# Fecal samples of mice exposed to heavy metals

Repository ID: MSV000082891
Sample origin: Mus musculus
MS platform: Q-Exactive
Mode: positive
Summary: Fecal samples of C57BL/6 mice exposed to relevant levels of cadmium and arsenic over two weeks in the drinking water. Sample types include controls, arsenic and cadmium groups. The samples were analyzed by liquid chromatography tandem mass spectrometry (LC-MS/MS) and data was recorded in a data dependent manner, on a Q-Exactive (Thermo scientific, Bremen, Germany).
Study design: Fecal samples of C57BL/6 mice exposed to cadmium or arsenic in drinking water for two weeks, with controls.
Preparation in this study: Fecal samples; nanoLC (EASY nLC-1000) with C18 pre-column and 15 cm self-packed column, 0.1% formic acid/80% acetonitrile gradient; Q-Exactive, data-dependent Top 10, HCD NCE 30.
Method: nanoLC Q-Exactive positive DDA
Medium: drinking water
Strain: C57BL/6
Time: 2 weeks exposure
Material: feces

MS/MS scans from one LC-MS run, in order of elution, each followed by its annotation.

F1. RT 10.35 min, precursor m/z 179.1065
119.0859 100 C9H11+ (C2H4O2 lost)
133.1014 28 C10H13+ (CH2O2 lost)
179.1069 22 C11H15O2+ (precursor)
91.0548 16 C7H7+ (C4H8O2 lost)
161.0963 15 C11H13O+ (H2O lost)
137.0963 12 C9H13O+ (C2H2O lost)
117.0704 6 C9H9+ (C2H6O2 lost)
105.0704 4 C8H9+ (C3H6O2 lost)
120.0892 2
Assignment: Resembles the [M+H-H2O]+ spectrum of 3-hydroxy-4,6-nonadienoic acid (CCC=CC=CC(O)CC(=O)O, m/z 153.0910); the precursor differs by +C2H2. That gives C11H15O2+. Probably C2H2 more (two carbons and a double bond); the site is not known. The link is tentative.

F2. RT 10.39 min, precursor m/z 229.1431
133.1015 100 C10H13+ (C2H8O4 lost)
151.1120 78 C10H15O+ (C2H6O3 lost)
193.1228 34 C12H17O2+ (2 H2O lost)
147.1171 26 C11H15+ (CH6O4 lost)
155.0705 24 C8H11O3+ (C4H10O lost)
211.1334 20 C12H19O3+ (H2O lost)
175.1121 16 C12H15O+ (3 H2O lost)
93.0705 11 C7H9+ (C5H12O4 lost)
105.0704 10 C8H9+ (C4H12O4 lost)
69.0707 10
Assignment: Level 3: related to the [M+H]+ ion of 12-hydroxyjasmonic acid, O=C(O)CC1CCC(=O)C1CC=CCCO, with +H2 (+2.0157 Da). That gives C12H20O4 ([M+H]+). The link is tentative.

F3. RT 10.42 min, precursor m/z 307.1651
164.0708 100 C9H10NO2+ (C7H13NO2 lost)
138.0916 29 C8H12NO+ (C8H11NO3 lost)
182.0816 22 C9H12NO3+ (C7H11NO lost)
152.0709 16 C8H10NO2+ (C8H13NO2 lost)
136.0760 7 C8H10NO+ (C8H13NO3 lost)
126.0917 4 C7H12NO+ (C9H11NO3 lost)
170.0814 3
124.0761 3
88.0400 3
Assignment: Ion formula C16H23N2O4+; adduct and structure open. (p = 0.99)

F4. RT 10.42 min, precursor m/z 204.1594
158.1178 100 C8H16NO2+ (C2H6O lost)
86.0971 97 C5H12N+ (C5H10O3 lost)
106.0868 77 C4H12NO2+ (C6H10O lost)
88.0764 44 C4H10NO+ (C6H12O2 lost)
143.1070 26 C8H15O2+ (C2H7NO lost)
132.1023 14 C6H14NO2+ (C4H8O lost)
204.1601 10 C10H22NO3+ (precursor)
169.0863 8
109.0653 5 C7H9O+ (C3H13NO2 lost)
70.0660 5 C4H8N+ (C6H14O3 lost)
Assignment: Ion formula C10H22NO3+; adduct and structure open. (p = 0.95)

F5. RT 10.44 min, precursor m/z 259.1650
223.1445 100 C12H19N2O2+ (2 H2O lost)
241.1554 36 C12H21N2O3+ (H2O lost)
154.1229 21 C9H16NO+ (C3H7NO3 lost)
179.1071 10 C11H15O2+ (CH8N2O2 lost)
180.1387 7 C11H18NO+ (CH5NO3 lost)
172.1335 6 C9H18NO2+ (C3H5NO2 lost)
165.0913 6 C10H13O2+ (C2H10N2O2 lost)
198.1493 6 C11H20NO2+ (CH3NO2 lost)
225.1125 5
259.1667 5 C12H23N2O4+ (precursor)
Assignment: Ion C12H23N2O4+, likely [M+H]+ of C12H22N2O4; structure open. (p = 0.89)

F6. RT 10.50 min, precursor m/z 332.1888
219.1384 100 C14H19O2+ (C2H11NO2S lost)
146.0451 93
173.1329 62 C13H17+ (C3H13NO4S lost)
237.1492 54 C14H21O3+ (C2H9NOS lost)
255.1599 47 C14H23O4+ (C2H7NS lost)
201.1280 45 C14H17O+ (C2H13NO3S lost)
151.0505 40
180.0778 37
191.1436 35 C13H19O+ (C3H11NO3S lost)
209.1544 33 C13H21O2+ (C3H9NO2S lost)
Assignment: Ion formula C16H30NO4S+; adduct and structure open. (p = 0.90)

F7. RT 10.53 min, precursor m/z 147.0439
147.0443 100 C9H7O2+ (precursor)
119.0495 90 C8H7O+ (CO lost)
91.0548 31 C7H7+ (C2O2 lost)
84.0815 6
120.0527 3
130.0867 3
129.0702 3
119.0867 2
72.0816 2
105.0704 2
Assignment: Ion formula C9H7O2+; adduct and structure open. (p = 1.00)

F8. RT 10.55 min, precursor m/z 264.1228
116.0710 100 C5H10NO2+ (C9H8O2 lost)
70.0659 45 C4H8N+ (C10H10O4 lost)
107.0497 25 C7H7O+ (C7H11NO3 lost)
264.1235 11 C14H18NO4+ (precursor)
147.0444 11 C9H7O2+ (C5H11NO2 lost)
218.1178 7 C13H16NO2+ (CH2O2 lost)
118.0867 3
121.0653 2
193.0864 2
Assignment: Ion C14H18NO4+, likely [M+H]+ of C14H17NO4; structure open. (p = 0.96).
Chance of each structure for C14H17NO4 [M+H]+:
O=C(O)C1CCCN1C(=O)CCc1ccc(O)cc1 (in silico), p=0.20
none of these, p=0.80

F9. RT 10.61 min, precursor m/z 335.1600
192.1023 100 C11H14NO2+ (C6H9NO3 lost)
146.0967 44 C10H12N+ (C7H11NO5 lost)
126.0917 25 C7H12NO+
120.0812 21 C8H10N+
116.0711 17 C5H10NO2+
82.0659 16 C5H8N+
188.0712 14 C11H10NO2+ (C6H13NO3 lost)
126.0553 11 C6H8NO2+
95.0862 6 C7H11+
289.0971 6
Assignment: Ion C17H23N2O5+, likely [M+H]+ of C17H22N2O5; structure open. Likely class: Carboxylic acids and derivatives. (p = 0.97).
Chance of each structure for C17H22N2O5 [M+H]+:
CC(NC(Cc1ccccc1)C(=O)O)C(=O)N1CCCC1C(=O)O (in silico), p=0.12
none of these, p=0.88

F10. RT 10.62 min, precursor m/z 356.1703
125.0839 100
124.0761 58 C7H10NO+
210.1129 56 C11H16NO3+ (C6H10O4 lost)
338.1609 17 C17H24NO6+ (H2O lost)
213.1238 16
126.0920 11 C7H12NO+
212.1284 9 C11H18NO3+ (C6H8O4 lost)
211.1204 9
86.0971 8 C5H12N+
116.0710 6 C5H10NO2+
Assignment: Ion formula C17H26NO7+; adduct and structure open. (p = 0.97)

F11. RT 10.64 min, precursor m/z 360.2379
86.0971 100 C5H12N+
132.1022 94 C6H14NO2+
147.1171 74 C11H15+
133.1014 40 C10H13+
260.2013 32 C17H26NO+ (CH8O5 lost)
165.1277 25 C11H17O+ (C7H17NO5 lost)
151.1121 21 C10H15O+
175.1121 21 C12H15O+ (C6H19NO5 lost)
93.0705 20 C7H9+
193.1229 16 C12H17O2+ (C6H17NO4 lost)
Assignment: Ion C18H34NO6+, likely [M+H]+ of C18H33NO6; structure open. Likely class: Carboxylic acids and derivatives. (p = 0.95)

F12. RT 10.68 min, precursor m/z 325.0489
268.0281 100 C11H10NO5S+ (C2H3NO lost)
279.0442 59 C12H11N2O4S+ (CH2O2 lost)
232.0068 42 C11H6NO3S+ (C2H7NO3 lost)
325.0501 11 C13H13N2O6S+ (precursor)
81.0706 6 C6H9+
124.0761 6 C7H10NO+
222.0227 5 C10H8NO3S+ (C3H5NO3 lost)
206.0278 5 C10H8NO2S+ (C3H5NO4 lost)
164.0708 5 C9H10NO2+ (C4H3NO4S lost)
204.0119 5 C10H6NO2S+ (C3H7NO4 lost)
Assignment: Formula C13H12N2O6S ([M+H]+), rings plus double bonds: 9. No structure assigned.

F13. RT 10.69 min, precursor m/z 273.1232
273.1238 100 C15H17N2O3+ (precursor)
84.0814 87 C5H10N+ (C10H7NO3 lost)
173.1329 20 C13H17+ (C2N2O3 lost)
162.0552 20 C9H8NO2+ (C6H9NO lost)
95.0861 11 C7H11+ (C8H6N2O3 lost)
191.1435 11
81.0706 10 C6H9+ (C9H8N2O3 lost)
67.0551 8 C5H7+
209.1540 8
219.1382 8
Assignment: Ion C15H17N2O3+, likely [M+H]+ of C15H16N2O3; structure open. (p = 0.91)

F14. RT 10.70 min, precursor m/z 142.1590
69.0707 100 C5H9+ (C4H11N lost)
142.1593 90 C9H20N+ (precursor)
83.0862 52 C6H11+ (C3H9N lost)
55.0552 27 C4H7+ (C5H13N lost)
85.0655 21
97.1018 19 C7H13+ (C2H7N lost)
57.0708 13 C4H9+ (C5H11N lost)
97.0654 8
125.0965 8
73.0656 7
Assignment: Ion formula C9H20N+; adduct and structure open. May be an in-source fragment. (p = 1.00)

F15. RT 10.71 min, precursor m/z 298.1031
298.1039 100 C12H16N3O6+ (precursor)
165.0661 97 C8H9N2O2+ (C4H7NO4 lost)
181.0861 92 C10H13O3+ (C2H3N3O3 lost)
252.0982 53 C11H14N3O4+ (CH2O2 lost)
234.1239 49
181.0616 43 C8H9N2O3+ (C4H7NO3 lost)
280.0932 41 C12H14N3O5+ (H2O lost)
208.1086 33 C10H14N3O2+ (C2H2O4 lost)
137.0711 22 C7H9N2O+ (C5H7NO5 lost)
183.0768 22 C8H11N2O3+ (C4H5NO3 lost)
Assignment: Ion C12H16N3O6+, likely [M+H]+ of C12H15N3O6; structure open. (p = 0.91)

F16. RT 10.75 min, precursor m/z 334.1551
130.0654 100 C9H8N+ indolylmethyl (quinolinium)
144.0811 24 C10H10N+ (C10H10N2O2 lost)
188.0711 17 C11H10NO2+ from *C(Cc1c[nH]c2ccccc12)C(=O)O
217.0981 5 C12H13N2O2+ (C8H7N lost)
259.1333 4
205.0976 4 C11H13N2O2+ (C9H7N lost)
231.1384 3
269.1907 3
270.1938 2
Assignment: [M+H]+ of C20H19N3O2; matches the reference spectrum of O=C(O)C(Cc1c[nH]c2ccccc12)NCc1c[nH]c2ccccc12. Isomers are not excluded.

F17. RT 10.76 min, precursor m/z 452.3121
452.3131 100 C24H42N3O5+ (precursor)
406.3074 28 C23H40N3O3+ (CH2O2 lost)
156.0771 26 C6H10N3O2+
110.0718 22 C5H8N3+
112.0874 5 C5H10N3+
408.3231 4 C23H42N3O3+ (CO2 lost)
118.0657 4 C8H8N+
84.0815 3 C5H10N+
95.0610 3 C5H7N2+
93.0553 3 C3H9O3+
Assignment: Ion C24H42N3O5+, likely [M+H]+ of C24H41N3O5; structure open. Likely class: Carboxylic acids and derivatives. (p = 0.89).
Chance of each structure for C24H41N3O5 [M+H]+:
O=C(O)CCCCCCCCCCCCCCCCC(=O)NC(Cc1cnc[nH]1)C(=O)O (in silico), p=0.12
O=C(CCCCCCCC1OC1CCCCCCCCO)NC(Cc1cnc[nH]1)C(=O)O (in silico), p=0.04
none of these, p=0.84

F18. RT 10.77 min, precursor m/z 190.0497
172.0396 100 C10H6NO2+ (H2O lost)
143.1628 76
190.0503 61 C10H8NO3+ (precursor)
142.1594 15
162.0553 8 C9H8NO2+ (CO lost)
116.0499 7 C8H6N+ (C2H2O3 lost)
144.1663 6
171.0919 6
69.0707 3
144.0448 3
Assignment: Ion C10H8NO3+, likely [M+H]+ of C10H7NO3; structure open. (p = 0.93)

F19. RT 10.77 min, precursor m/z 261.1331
197.1177 100 C11H17O3+ (CH2O2 + H2O lost)
161.0964 97 C11H13O+ (CH8O5 lost)
179.1070 56 C11H15O2+ (CH6O4 lost)
189.0914 45 C12H13O2+ (H8O4 lost)
133.1015 38 C10H13+ (C2H8O6 lost)
225.1125 31 C12H17O4+ (2 H2O lost)
151.1121 28 C10H15O+ (C2H6O5 lost)
153.0913 27 C9H13O2+ (C3H8O4 lost)
207.1020 25 C12H15O3+ (3 H2O lost)
125.0965 24 C8H13O+ (C4H8O5 lost)
Assignment: Ion C12H21O6+, likely [M+H]+ of C12H20O6; structure open. (p = 0.93).
Chance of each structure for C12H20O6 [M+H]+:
O=C(O)CCCCCCCC(=O)CC(O)C(=O)O (in silico), p=0.07
8-[(2S,4S)-2,4-dihydroxy-3-oxooxolan-2-yl]octanoic acid, O=C(O)CCCCCCCC1(O)OCC(O)C1=O, p=0.04
none of these, p=0.89

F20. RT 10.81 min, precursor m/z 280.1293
234.1240 100 C12H16N3O2+ (CH2O2 lost)
234.0829 22
262.0765 22
182.0501 11
165.0664 11 C8H9N2O2+ (C5H9NO2 lost)
183.0771 9 C8H11N2O3+ (C5H7NO lost)
70.0660 8 C4H8N+
262.1193 8 C13H16N3O3+ (H2O lost)
149.0238 7 C8H5O3+ (C5H13N3O lost)
280.1295 5 C13H18N3O4+ (precursor)
Assignment: Tentative composition C13H18N3O4+. (p = 0.51).
Chance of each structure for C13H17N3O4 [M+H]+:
Cc1nn(C)c(=O)c(C(=O)N2CCCC2C(=O)O)c1C, p=0.30
none of these, p=0.70

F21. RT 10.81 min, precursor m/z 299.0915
299.0919 100 C17H15O5+ (precursor)
281.0814 74 C17H13O4+ (H2O lost)
135.0807 53 C9H11O+ (C8H4O4 lost)
69.0343 40 C4H5O+
129.0550 24 C6H9O3+ (C11H6O2 lost)
107.0860 19
111.0445 16 C6H7O2+ (C11H8O3 lost)
83.0499 12 C5H7O+
147.0655 11
189.0548 10 C11H9O3+ (C6H6O2 lost)
Assignment: Tentative composition C17H15O5+. (p = 0.81)

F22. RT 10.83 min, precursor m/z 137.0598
137.0598 100 C8H9O2+ (precursor)
81.0707 36 C6H9+ (C2O2 lost)
93.0706 24 C7H9+ (CO2 lost)
95.0862 21
91.0549 20 C7H7+ (CH2O2 lost)
109.0654 16 C7H9O+ (CO lost)
122.0367 12 C7H6O2+•
67.0551 10 C5H7+ (C3H2O2 lost)
109.1018 8
90.9485 8
Assignment: Ion formula C8H9O2+; adduct and structure open. (p = 1.00)

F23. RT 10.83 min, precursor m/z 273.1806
128.1074 100 C7H14NO+ (C6H11NO3 lost)
86.0971 46 C5H12N+ (C8H13NO4 lost)
72.0816 29 C4H10N+
84.0815 28 C5H10N+ (C8H15NO4 lost)
114.0919 22 C6H12NO+ (C7H13NO3 lost)
118.0867 18 C5H12NO2+ (C8H13NO2 lost)
156.1023 9 C8H14NO2+ (C5H11NO2 lost)
132.1023 9 C6H14NO2+ (C7H11NO2 lost)
227.0700 9
199.0760 8
Assignment: Ion C13H25N2O4+, likely [M+H]+ of C13H24N2O4; structure open. (p = 0.95)

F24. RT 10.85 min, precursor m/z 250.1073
186.0917 100 C12H12NO+ (CH2O2 + H2O lost)
215.1282 15
204.1024 11 C12H14NO2+ (CH2O2 lost)
130.0655 10 C9H8N+ (C4H8O4 lost)
151.1121 9 C10H15O+ (C3HNO3 lost)
133.1015 7 C10H13+ (C3H3NO4 lost)
197.1178 6
179.1071 5 C11H15O2+ (C2HNO2 lost)
169.1227 4
232.0970 3
Assignment: Tentative composition C13H16NO4+. (p = 0.71)

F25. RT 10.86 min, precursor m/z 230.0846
182.0816 100 C9H12NO3+ (CH4S lost)
136.0760 66 C8H10NO+ (C2H6O2S lost)
230.0839 24 C10H16NO3S+ (precursor)
155.0705 22 C8H11O3+ (C2H5NS lost)
184.0786 21
167.1069 15 C10H15O2+ (HNOS lost)
99.0810 11 C6H11O+ (C4H5NO2S lost)
111.0809 10 C7H11O+ (C3H5NO2S lost)
153.0913 9 C9H13O2+ (CH3NOS lost)
195.1022 9
Assignment: Ion C10H16NO3S+, likely [M+H]+ of C10H15NO3S; structure open. Likely class: Carboxylic acids and derivatives. (p = 0.85)

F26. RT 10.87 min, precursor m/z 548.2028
136.0760 100 C8H10NO+
357.1451 73 C19H21N2O5+ (C10H9NO3 lost)
269.1291 57 C16H17N2O2+
315.1347 37 C17H19N2O4+
311.1396 23 C18H19N2O3+
461.1721 15 C26H25N2O6+ (C3H5NO2 lost)
385.1402 14 C20H21N2O6+ (C9H9NO2 lost)
339.1346 14 C19H19N2O4+
298.1080 7 C17H16NO4+
433.1768 6 C25H25N2O5+ (C4H5NO3 lost)
Assignment: Ion C29H30N3O8+, likely [M+H]+ of C29H29N3O8; structure open. (p = 0.96).
Chance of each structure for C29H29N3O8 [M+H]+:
CC(=O)NC1Cc2ccc(cc2)Oc2cc(ccc2O)CC(C(=O)O)N=C(O)C(Cc2ccc(O)cc2)N=C1O, p=0.18
CC(=O)NC1Cc2cccc(c2)Oc2cc(ccc2O)CC(C(=O)O)NC(=O)C(Cc2ccc(O)cc2)NC1=O, p=0.15
none of these, p=0.67

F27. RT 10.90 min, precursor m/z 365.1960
301.1805 100 C19H25O3+ (CH2O2 + H2O lost)
271.1700 79 C18H23O2+ (C2H6O4 lost)
283.1699 71 C19H23O2+ (CH6O4 lost)
255.1750 57 C18H23O+ (C2H6O5 lost)
243.1749 56 C17H23O+ (C3H6O5 lost)
237.1646 30 C18H21+ (C2H8O6 lost)
177.0551 25 C10H9O3+ (C10H20O3 lost)
157.1015 24 C12H13+
219.0876 23 C9H15O6+ (C11H14 lost)
125.0965 23 C8H13O+
Assignment: Ion C20H29O6+; neutral C20H28O6, RDBE 7; structure open.

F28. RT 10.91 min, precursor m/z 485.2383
165.0911 100 C10H13O2+
161.0962 100 C11H13O+
137.0962 40 C9H13O+
207.1017 37 C12H15O3+
189.0912 18 C12H13O2+
147.0806 16 C10H11O+
107.0496 12 C7H7O+
179.1069 10 C11H15O2+
109.1016 7 C8H13+
143.0857 7 C11H11+
Assignment: Ion formula C24H37O10+; adduct and structure open. (p = 0.91)

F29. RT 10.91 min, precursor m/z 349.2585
121.1016 100 C9H13+
135.1171 79 C10H15+
277.2168 72 C18H29O2+ (H8O4 lost)
81.0706 43 C6H9+
95.0862 40 C7H11+
71.0500 37 C4H7O+
93.0705 37 C7H9+
107.0860 33 C8H11+
259.2062 31 C18H27O+ (H10O5 lost)
67.0551 28 C5H7+
Assignment: Ion C18H37O6+, likely [M+H]+ of C18H36O6; structure open. (p = 0.97).
Chance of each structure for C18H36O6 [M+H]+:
9,10,12,13-Tetrahydroxyoctadecanoic acid, CCCCCC(O)C(O)CC(O)C(O)CCCCCCCC(=O)O, p=0.19
O=C(O)CCCCCCCC(O)CCC(O)C(O)CCCCCO (in silico), p=0.05
none of these, p=0.76

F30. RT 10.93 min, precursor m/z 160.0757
118.0655 100 C8H8N+ (C2H2O lost)
160.0760 35 C10H10NO+ (precursor)
132.0811 32 C9H10N+ (CO lost)
143.0858 18
133.1014 9
105.0704 8 C8H9+ (C2HNO lost)
128.0625 5
96.0894 5
113.9642 5
131.0732 4
Assignment: Ion formula C10H10NO+; adduct and structure open. May be an in-source fragment. (p = 1.00)
